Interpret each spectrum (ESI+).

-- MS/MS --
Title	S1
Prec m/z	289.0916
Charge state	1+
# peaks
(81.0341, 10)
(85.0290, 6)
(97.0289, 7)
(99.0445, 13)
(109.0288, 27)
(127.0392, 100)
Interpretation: Ion formula C12H17O8+; adduct and structure open. Confidence 1.00. Retention time: 0.6 min.
Peak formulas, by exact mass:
- m/z 127.0392 C6H7O3+
- m/z 109.0288 C6H5O2+
- m/z 99.0445 C5H7O2+
- m/z 97.0289 C5H5O2+
- m/z 85.0290 C4H5O2+
- m/z 81.0341 C5H5O+

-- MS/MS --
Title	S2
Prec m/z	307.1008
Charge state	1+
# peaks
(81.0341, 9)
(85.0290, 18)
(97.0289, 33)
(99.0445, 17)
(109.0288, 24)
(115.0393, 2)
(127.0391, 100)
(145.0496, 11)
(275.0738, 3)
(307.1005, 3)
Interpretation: Ion formula C12H19O9+; adduct and structure open. Confidence 1.00. Retention time: 0.7 min.
Peak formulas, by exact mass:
- m/z 307.1005 precursor
- m/z 145.0496 C6H9O4+
- m/z 127.0391 C6H7O3+
- m/z 109.0288 C6H5O2+
- m/z 99.0445 C5H7O2+
- m/z 97.0289 C5H5O2+
- m/z 85.0290 C4H5O2+
- m/z 81.0341 C5H5O+

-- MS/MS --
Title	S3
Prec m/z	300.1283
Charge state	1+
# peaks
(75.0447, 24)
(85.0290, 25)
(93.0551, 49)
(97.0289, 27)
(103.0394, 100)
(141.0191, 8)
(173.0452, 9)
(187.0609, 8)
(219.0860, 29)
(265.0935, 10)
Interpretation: C10H22NO9+; most likely C10H18O9 as [M+NH4]+. No structure assigned. Confidence 0.94. Retention time: 0.7 min.
Peak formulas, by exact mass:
- m/z 265.0935 C10H17O8+ loss of H2O + NH3
- m/z 187.0609 C8H11O5+
- m/z 173.0452 C7H9O5+
- m/z 141.0191 C6H5O4+
- m/z 103.0394 C4H7O3+
- m/z 97.0289 C5H5O2+
- m/z 93.0551 C3H9O3+
- m/z 85.0290 C4H5O2+
- m/z 75.0447 C3H7O2+

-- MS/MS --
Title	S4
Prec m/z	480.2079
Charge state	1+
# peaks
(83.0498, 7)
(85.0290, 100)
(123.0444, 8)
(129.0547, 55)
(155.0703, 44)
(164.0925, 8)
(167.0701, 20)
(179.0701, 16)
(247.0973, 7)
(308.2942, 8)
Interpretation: C20H34NO12+; most likely C20H30O12 as [M+NH4]+. No structure assigned. Likely class: Organooxygen compounds. Confidence 0.95. Retention time: 2.7 min.
Peak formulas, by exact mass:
- m/z 247.0973 C14H15O4+
- m/z 179.0701 C10H11O3+
- m/z 167.0701 C9H11O3+
- m/z 164.0925 C6H14NO4+
- m/z 155.0703 C8H11O3+
- m/z 129.0547 C6H9O3+
- m/z 123.0444 C7H7O2+
- m/z 85.0290 C4H5O2+
- m/z 83.0498 C5H7O+
Ranked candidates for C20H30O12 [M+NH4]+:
- COc1ccc(OC2OC(COC3OC(C)C(O)C(O)C3O)C(O)C(O)C2O)cc1OC, p=0.11
- COc1ccc(OC2OC(CO)C(O)C(O)C2OC2OC(C)C(O)C(O)C2O)cc1OC (in silico), p=0.07
- COc1ccc(OC2OC(COC3OC(C)C(O)C(O)C3O)C(O)C(O)C2O)c(OC)c1 (in silico), p=0.03
- none of these, p=0.79

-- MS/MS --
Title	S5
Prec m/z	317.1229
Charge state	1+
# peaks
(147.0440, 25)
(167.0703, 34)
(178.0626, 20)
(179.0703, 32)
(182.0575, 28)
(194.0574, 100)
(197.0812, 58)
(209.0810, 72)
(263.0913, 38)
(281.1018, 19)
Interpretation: C14H21O8+; most likely C14H20O8 as [M+H]+. No structure assigned. Confidence 0.96. Retention time: 2.9 min.
Peak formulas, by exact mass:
- m/z 263.0913 C14H15O5+ loss of 3 H2O
- m/z 209.0810 C11H13O4+
- m/z 197.0812 C10H13O4+
- m/z 194.0574 C10H10O4+•
- m/z 182.0575 C9H10O4+•
- m/z 179.0703 C10H11O3+
- m/z 178.0626 C10H10O3+•
- m/z 167.0703 C9H11O3+
- m/z 147.0440 C9H7O2+

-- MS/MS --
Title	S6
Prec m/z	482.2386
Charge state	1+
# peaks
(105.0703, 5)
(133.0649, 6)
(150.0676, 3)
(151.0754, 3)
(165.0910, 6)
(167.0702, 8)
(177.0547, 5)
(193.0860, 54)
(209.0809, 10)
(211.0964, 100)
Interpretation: C24H36NO9+; most likely C24H32O9 as [M+NH4]+. No structure assigned. Confidence 1.00. Retention time: 3.0 min.
Peak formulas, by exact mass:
- m/z 211.0964 C11H15O4+
- m/z 209.0809 C11H13O4+
- m/z 193.0860 C11H13O3+
- m/z 177.0547 C10H9O3+
- m/z 167.0702 C9H11O3+
- m/z 165.0910 C10H13O2+
- m/z 133.0649 C9H9O+
- m/z 105.0703 C8H9+

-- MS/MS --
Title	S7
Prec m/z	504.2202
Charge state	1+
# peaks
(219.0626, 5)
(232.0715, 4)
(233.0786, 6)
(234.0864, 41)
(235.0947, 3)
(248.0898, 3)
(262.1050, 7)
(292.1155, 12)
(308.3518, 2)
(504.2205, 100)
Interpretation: Ion formula C24H35NNaO9+; adduct and structure open. Another ion of the same compound would help confirm this. Confidence 0.98. Retention time: 3.0 min.
Peak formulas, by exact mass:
- m/z 504.2205 precursor
- m/z 292.1155 C13H19NNaO5+
- m/z 262.1050 C12H17NNaO4+
- m/z 248.0898 C11H15NNaO4+
- m/z 235.0947 C11H16NaO4+
- m/z 234.0864 C11H15NaO4+•
- m/z 233.0786 C11H14NaO4+
- m/z 219.0626 C10H12NaO4+

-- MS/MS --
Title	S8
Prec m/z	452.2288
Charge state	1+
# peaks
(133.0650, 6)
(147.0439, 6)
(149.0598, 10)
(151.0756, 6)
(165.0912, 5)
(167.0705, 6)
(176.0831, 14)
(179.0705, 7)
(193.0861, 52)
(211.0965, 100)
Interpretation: C23H34NO8+; most likely C23H30O8 as [M+NH4]+. No structure assigned. Confidence 0.96. Retention time: 3.0 min.
Peak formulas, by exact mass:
- m/z 211.0965 C11H15O4+
- m/z 193.0861 C11H13O3+
- m/z 179.0705 C10H11O3+
- m/z 176.0831 C11H12O2+•
- m/z 167.0705 C9H11O3+
- m/z 165.0912 C10H13O2+
- m/z 151.0756 C9H11O2+
- m/z 149.0598 C9H9O2+
- m/z 147.0439 C9H7O2+
- m/z 133.0650 C9H9O+

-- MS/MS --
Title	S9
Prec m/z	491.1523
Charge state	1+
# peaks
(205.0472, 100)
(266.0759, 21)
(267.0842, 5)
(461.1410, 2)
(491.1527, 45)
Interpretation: C22H28NaO11+; most likely C22H28O11 as [M+Na]+. No structure assigned. Confidence 0.98. Retention time: 3.1 min.
Peak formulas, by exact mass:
- m/z 491.1527 precursor
- m/z 267.0842 C11H16NaO6+
- m/z 205.0472 C9H10NaO4+
Ranked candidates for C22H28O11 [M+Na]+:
- COc1cc(C(=O)C(CO)Oc2c(OC)cc(C(O)C(O)CO)cc2OC)cc(OC)c1O (in silico), p=0.19
- none of these, p=0.81

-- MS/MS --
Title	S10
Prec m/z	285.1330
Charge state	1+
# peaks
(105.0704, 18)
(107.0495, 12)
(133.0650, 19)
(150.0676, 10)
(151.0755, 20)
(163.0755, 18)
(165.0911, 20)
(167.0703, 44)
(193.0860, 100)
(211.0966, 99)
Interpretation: C14H21O6+; most likely C14H20O6 as [M+H]+. No structure assigned. Confidence 0.76. Retention time: 3.3 min.
Peak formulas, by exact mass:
- m/z 211.0966 C11H15O4+ loss of C3H6O2
- m/z 193.0860 C11H13O3+ loss of C3H8O3
- m/z 167.0703 C9H11O3+
- m/z 165.0911 C10H13O2+
- m/z 163.0755 C10H11O2+
- m/z 151.0755 C9H11O2+
- m/z 150.0676 C9H10O2+•
- m/z 133.0650 C9H9O+
- m/z 107.0495 C7H7O+
- m/z 105.0704 C8H9+

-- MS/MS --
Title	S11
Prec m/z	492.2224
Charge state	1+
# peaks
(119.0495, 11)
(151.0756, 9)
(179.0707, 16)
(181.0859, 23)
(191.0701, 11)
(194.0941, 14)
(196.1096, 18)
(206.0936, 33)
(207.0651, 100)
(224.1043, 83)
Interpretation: C25H34NO9+; most likely C25H30O9 as [M+NH4]+. No structure assigned. Confidence 0.99. Retention time: 3.4 min.
Peak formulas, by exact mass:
- m/z 224.1043 C12H16O4+•
- m/z 207.0651 C11H11O4+
- m/z 206.0936 C12H14O3+•
- m/z 196.1096 C11H16O3+•
- m/z 194.0941 C11H14O3+•
- m/z 191.0701 C11H11O3+
- m/z 181.0859 C10H13O3+
- m/z 179.0707 C10H11O3+
- m/z 151.0756 C9H11O2+
- m/z 119.0495 C8H7O+
Ranked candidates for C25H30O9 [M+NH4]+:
- COc1cc(C(OC(C)=O)C(C)Oc2c(OC)cc(C=CC=O)cc2OC)cc(OC)c1OC (in silico), p=0.19
- none of these, p=0.81

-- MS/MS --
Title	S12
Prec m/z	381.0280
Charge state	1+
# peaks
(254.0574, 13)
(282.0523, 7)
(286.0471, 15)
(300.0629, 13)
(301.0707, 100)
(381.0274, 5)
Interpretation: C16H13O9S+; most likely C16H12O9S as [M+H]+. No structure assigned. Likely class: Flavonoids. Confidence 0.98. Retention time: 3.8 min.
Peak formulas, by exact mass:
- m/z 381.0274 precursor
- m/z 301.0707 C16H13O6+ loss of SO3
- m/z 300.0629 C16H12O6+•
- m/z 286.0471 C15H10O6+•
- m/z 254.0574 C15H10O4+•

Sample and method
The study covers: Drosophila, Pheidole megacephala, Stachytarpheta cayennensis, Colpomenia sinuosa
MS platform: Q Exactive
Method: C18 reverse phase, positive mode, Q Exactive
Extract: methanol-water (7:3)
Latitude and longitude as deposited: 21.63 N, 158.05 W
Study: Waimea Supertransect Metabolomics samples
